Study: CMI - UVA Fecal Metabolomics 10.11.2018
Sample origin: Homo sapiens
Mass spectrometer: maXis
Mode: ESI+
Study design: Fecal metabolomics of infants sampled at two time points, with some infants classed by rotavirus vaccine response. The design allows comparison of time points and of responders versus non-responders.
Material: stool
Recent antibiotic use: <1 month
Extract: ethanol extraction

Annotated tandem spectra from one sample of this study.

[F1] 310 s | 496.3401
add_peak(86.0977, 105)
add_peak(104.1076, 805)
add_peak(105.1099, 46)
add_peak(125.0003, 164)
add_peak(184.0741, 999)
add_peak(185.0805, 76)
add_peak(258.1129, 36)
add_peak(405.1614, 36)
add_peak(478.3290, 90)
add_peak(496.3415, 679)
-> Lipid: LPC 16:0 (C24H50NO7P, [M+H]+).
Peaks:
- m/z 496.3415 precursor
- m/z 478.3290 C24H49NO6P+
- m/z 185.0805 C9H13O4+
- m/z 184.0741 C5H15NO4P+
- m/z 125.0003 C2H6O4P+
- m/z 104.1076 C5H14NO+
- m/z 86.0977 C5H12N+

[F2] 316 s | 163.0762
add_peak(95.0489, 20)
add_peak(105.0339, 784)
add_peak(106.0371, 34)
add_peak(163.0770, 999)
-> The ion is C10H11O2+. Possibly formed in the source. Confidence 1.00.
Peaks:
- m/z 163.0770 precursor
- m/z 105.0339 C7H5O+

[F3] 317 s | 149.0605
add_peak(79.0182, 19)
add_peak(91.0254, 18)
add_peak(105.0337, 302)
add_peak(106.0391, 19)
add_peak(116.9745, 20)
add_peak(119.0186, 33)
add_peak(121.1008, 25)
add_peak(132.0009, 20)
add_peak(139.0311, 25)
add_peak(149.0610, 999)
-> C9H9O2+; most likely C9H8O2 as [M+H]+. No structure assigned. Confidence 0.94.
Structure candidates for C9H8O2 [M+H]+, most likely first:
- Cinnamic acid, O=C(O)C=Cc1ccccc1 0.39
- Vinyl benzoate, C=COC(=O)c1ccccc1 0.10
- something else 0.51
Peaks:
- m/z 149.0610 precursor
- m/z 105.0337 C7H5O+
- m/z 79.0182 C5H3O+

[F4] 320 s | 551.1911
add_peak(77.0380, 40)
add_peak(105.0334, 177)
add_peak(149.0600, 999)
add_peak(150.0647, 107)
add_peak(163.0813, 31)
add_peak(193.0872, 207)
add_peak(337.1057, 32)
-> C30H31O10+; most likely C30H30O10 as [M+H]+. No structure assigned. Confidence 0.97.
Structure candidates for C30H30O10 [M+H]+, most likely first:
- O=C(OCCOCCOC(=O)c1ccccc1C(=O)OCCOCCOC(=O)c1ccccc1)c1ccccc1 (in silico) 0.22
- something else 0.78
Peaks:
- m/z 193.0872 C11H13O3+
- m/z 149.0600 C9H9O2+
- m/z 105.0334 C7H5O+

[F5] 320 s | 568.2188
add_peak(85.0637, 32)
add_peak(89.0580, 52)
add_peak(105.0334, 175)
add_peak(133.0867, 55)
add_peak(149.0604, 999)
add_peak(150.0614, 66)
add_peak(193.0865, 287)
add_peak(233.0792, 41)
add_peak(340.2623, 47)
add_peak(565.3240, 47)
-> C30H34NO10+; most likely C30H30O10 as [M+NH4]+. No structure assigned. Confidence 0.93.
Structure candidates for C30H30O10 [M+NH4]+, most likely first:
- O=C(OCCOCCOC(=O)c1ccccc1C(=O)OCCOCCOC(=O)c1ccccc1)c1ccccc1 (in silico) 0.19
- something else 0.81
Peaks:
- m/z 193.0865 C11H13O3+
- m/z 149.0604 C9H9O2+
- m/z 133.0867 C6H13O3+
- m/z 105.0334 C7H5O+

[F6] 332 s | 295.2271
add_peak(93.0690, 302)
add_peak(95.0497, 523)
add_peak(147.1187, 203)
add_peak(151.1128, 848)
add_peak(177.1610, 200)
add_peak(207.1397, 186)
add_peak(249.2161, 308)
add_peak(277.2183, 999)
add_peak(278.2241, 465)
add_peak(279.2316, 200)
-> The ion is C18H31O3+. Confidence 1.00.
Peaks:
- m/z 277.2183 C18H29O2+
- m/z 207.1397 C13H19O2+
- m/z 151.1128 C10H15O+
- m/z 95.0497 C6H7O+
- m/z 93.0690 C7H9+

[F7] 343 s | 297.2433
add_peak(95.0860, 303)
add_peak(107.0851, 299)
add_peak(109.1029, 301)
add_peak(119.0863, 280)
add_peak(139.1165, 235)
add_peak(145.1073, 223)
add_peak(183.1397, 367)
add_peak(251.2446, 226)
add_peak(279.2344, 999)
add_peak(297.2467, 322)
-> The ion is C18H33O3+. Confidence 0.99.
Peaks:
- m/z 297.2467 precursor
- m/z 279.2344 C18H31O2+
- m/z 183.1397 C11H19O2+
- m/z 119.0863 C9H11+
- m/z 107.0851 C8H11+
- m/z 95.0860 C7H11+

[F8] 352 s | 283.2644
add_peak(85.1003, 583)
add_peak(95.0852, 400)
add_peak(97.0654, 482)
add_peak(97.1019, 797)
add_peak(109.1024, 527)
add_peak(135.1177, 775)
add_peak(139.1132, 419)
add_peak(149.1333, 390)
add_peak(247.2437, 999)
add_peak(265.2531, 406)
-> The ion is C18H35O2+. Possibly formed in the source. Confidence 1.00.
Peaks:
- m/z 265.2531 C18H33O+
- m/z 247.2437 C18H31+
- m/z 149.1333 C11H17+
- m/z 139.1132 C9H15O+
- m/z 135.1177 C10H15+
- m/z 109.1024 C8H13+
- m/z 97.1019 C7H13+
- m/z 97.0654 C6H9O+
- m/z 95.0852 C7H11+
- m/z 85.1003 C6H13+

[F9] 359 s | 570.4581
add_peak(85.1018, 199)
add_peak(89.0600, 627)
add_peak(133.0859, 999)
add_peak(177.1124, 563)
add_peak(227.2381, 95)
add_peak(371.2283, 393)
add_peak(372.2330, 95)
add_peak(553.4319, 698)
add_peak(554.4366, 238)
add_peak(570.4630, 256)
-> C29H64NO9+; most likely C29H60O9 as [M+NH4]+. No structure assigned. Confidence 0.95.
Structure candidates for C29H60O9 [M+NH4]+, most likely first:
- CCCCCCCCCCCCCOCCOCCOCCOCCOCCOCCOCCOCCO 0.33
- CC(C)CCCCCCCCCCOCCOCCOCCOCCOCCOCCOCCOCCO 0.07
- something else 0.60
Peaks:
- m/z 570.4630 precursor
- m/z 553.4319 C29H61O9+
- m/z 371.2283 C16H35O9+
- m/z 227.2381 C15H31O+
- m/z 177.1124 C8H17O4+
- m/z 133.0859 C6H13O3+
- m/z 89.0600 C4H9O2+
- m/z 85.1018 C6H13+

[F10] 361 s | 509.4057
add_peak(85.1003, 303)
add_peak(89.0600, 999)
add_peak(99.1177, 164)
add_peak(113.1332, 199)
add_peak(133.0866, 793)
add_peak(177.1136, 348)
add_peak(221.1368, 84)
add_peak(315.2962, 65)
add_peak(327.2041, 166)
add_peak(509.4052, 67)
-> C27H57O8+; most likely C27H56O8 as [M+H]+. No structure assigned. Confidence 0.97.
Structure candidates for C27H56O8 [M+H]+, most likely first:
- CCCCCCCCCCCCCOCCOCCOCCOCCOCCOCCOCCO 0.13
- CC(C)CCCCCCCCCCOCCOCCOCCOCCOCCOCCOCCO 0.09
- something else 0.78
Peaks:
- m/z 509.4052 precursor
- m/z 327.2041 C14H31O8+
- m/z 113.1332 C8H17+
- m/z 99.1177 C7H15+
- m/z 85.1003 C6H13+

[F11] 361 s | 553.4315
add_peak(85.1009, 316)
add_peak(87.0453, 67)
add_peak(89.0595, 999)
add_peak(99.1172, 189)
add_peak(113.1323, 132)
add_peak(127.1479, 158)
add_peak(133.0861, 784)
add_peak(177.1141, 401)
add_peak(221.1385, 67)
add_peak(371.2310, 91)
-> C29H61O9+; most likely C29H60O9 as [M+H]+. No structure assigned. Confidence 0.94.
Structure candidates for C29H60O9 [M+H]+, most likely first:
- CCCCCCCCCCCCCOCCOCCOCCOCCOCCOCCOCCOCCO 0.36
- CC(C)CCCCCCCCCCOCCOCCOCCOCCOCCOCCOCCOCCO 0.05
- something else 0.59
Peaks:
- m/z 371.2310 C16H35O9+
- m/z 221.1385 C10H21O5+
- m/z 177.1141 C8H17O4+
- m/z 133.0861 C6H13O3+
- m/z 127.1479 C9H19+
- m/z 113.1323 C8H17+
- m/z 99.1172 C7H15+
- m/z 89.0595 C4H9O2+
- m/z 87.0453 C4H7O2+
- m/z 85.1009 C6H13+

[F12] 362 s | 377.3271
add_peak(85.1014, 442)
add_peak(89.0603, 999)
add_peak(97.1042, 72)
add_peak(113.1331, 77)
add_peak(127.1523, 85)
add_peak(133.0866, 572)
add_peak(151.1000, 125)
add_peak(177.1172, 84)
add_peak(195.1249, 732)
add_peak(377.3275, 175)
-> C21H45O5+; most likely C21H44O5 as [M+H]+. No structure assigned. Confidence 0.97.
Structure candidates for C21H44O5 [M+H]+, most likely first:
- 2-[2-[2-(2-tridecoxyethoxy)ethoxy]ethoxy]ethanol, CCCCCCCCCCCCCOCCOCCOCCOCCO 0.43
- 2-[2-[2-[2-(11-methyldodecoxy)ethoxy]ethoxy]ethoxy]ethanol, CC(C)CCCCCCCCCCOCCOCCOCCOCCO 0.05
- something else 0.52
Peaks:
- m/z 377.3275 precursor
- m/z 195.1249 C8H19O5+
- m/z 113.1331 C8H17+
- m/z 85.1014 C6H13+

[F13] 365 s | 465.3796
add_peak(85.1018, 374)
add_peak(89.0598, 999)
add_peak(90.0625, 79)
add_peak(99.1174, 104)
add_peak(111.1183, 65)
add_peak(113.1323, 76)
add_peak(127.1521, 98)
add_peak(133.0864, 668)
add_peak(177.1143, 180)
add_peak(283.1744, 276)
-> C25H53O7+; most likely C25H52O7 as [M+H]+. No structure assigned. Likely class: Organooxygen compounds. Confidence 0.97.
Structure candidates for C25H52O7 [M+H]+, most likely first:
- CCCCCCCCCCCCCOCCOCCOCCOCCOCCOCCO 0.30
- CC(C)CCCCCCCCCCOCCOCCOCCOCCOCCOCCO 0.05
- something else 0.65
Peaks:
- m/z 283.1744 C12H27O7+
- m/z 113.1323 C8H17+
- m/z 111.1183 C8H15+
- m/z 99.1174 C7H15+
- m/z 85.1018 C6H13+

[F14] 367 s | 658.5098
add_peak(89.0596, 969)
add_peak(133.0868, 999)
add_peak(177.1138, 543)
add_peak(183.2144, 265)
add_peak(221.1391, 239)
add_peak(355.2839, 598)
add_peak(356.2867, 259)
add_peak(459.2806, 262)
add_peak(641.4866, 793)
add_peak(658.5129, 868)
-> The ion is C33H72NO11+. Confidence 0.99.
Peaks:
- m/z 658.5129 precursor
- m/z 641.4866 C33H69O11+
- m/z 459.2806 C20H43O11+
- m/z 355.2839 C21H39O4+
- m/z 221.1391 C10H21O5+
- m/z 177.1138 C8H17O4+
- m/z 133.0868 C6H13O3+
- m/z 89.0596 C4H9O2+

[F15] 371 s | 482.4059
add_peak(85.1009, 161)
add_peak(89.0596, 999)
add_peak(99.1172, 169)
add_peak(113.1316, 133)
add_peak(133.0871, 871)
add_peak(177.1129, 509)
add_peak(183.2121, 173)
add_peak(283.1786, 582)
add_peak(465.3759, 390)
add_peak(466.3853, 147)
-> C25H56NO7+; most likely C25H52O7 as [M+NH4]+. No structure assigned. Confidence 0.98.
Structure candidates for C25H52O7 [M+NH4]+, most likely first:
- CCCCCCCCCCCCCOCCOCCOCCOCCOCCOCCO 0.30
- CC(C)CCCCCCCCCCOCCOCCOCCOCCOCCOCCO 0.12
- something else 0.58
Peaks:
- m/z 183.2121 C13H27+
- m/z 99.1172 C7H15+
- m/z 85.1009 C6H13+

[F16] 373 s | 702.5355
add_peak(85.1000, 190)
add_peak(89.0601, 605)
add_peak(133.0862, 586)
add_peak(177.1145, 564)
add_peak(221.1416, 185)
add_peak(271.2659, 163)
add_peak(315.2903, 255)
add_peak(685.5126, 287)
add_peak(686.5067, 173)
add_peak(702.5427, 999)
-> The ion is C35H76NO12+. Confidence 0.98.
Peaks:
- m/z 702.5427 precursor
- m/z 686.5067 C34H72NO12+
- m/z 685.5126 C35H73O12+
- m/z 315.2903 C19H39O3+
- m/z 271.2659 C17H35O2+
- m/z 221.1416 C13H19NO2+•
- m/z 177.1145 C11H15NO+•
- m/z 133.0862 C6H13O3+
- m/z 89.0601 C4H9O2+

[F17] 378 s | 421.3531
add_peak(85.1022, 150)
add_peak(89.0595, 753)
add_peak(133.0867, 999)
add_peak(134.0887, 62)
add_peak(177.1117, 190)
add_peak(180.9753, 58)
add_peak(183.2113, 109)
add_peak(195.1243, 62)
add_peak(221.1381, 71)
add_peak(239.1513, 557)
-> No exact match. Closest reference: Laureth-5, CCCCCCCCCCCCOCCOCCOCCOCCOCCO ([M+H]+ 407.3367), shifted by +14.0157 (+CH2). 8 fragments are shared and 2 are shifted. Ion C23H49O6+, neutral C23H48O6. Treat the relationship as a lead only.
Peaks:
- m/z 239.1513 C10H23O6+
- m/z 195.1243 C8H19O5+
- m/z 183.2113 C13H27+
- m/z 85.1022 C6H13+

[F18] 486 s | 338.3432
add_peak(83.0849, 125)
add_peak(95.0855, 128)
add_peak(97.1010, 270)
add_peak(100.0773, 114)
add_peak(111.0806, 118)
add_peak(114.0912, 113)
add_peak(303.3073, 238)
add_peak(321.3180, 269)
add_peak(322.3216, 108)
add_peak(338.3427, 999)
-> C22H44NO+; most likely C22H43NO as [M+H]+. No structure assigned. Confidence 0.96.
Peaks:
- m/z 338.3427 precursor
- m/z 321.3180 C22H41O+
- m/z 303.3073 C22H39+
- m/z 114.0912 C6H12NO+
- m/z 111.0806 C7H11O+
- m/z 97.1010 C7H13+
- m/z 95.0855 C7H11+
- m/z 83.0849 C6H11+
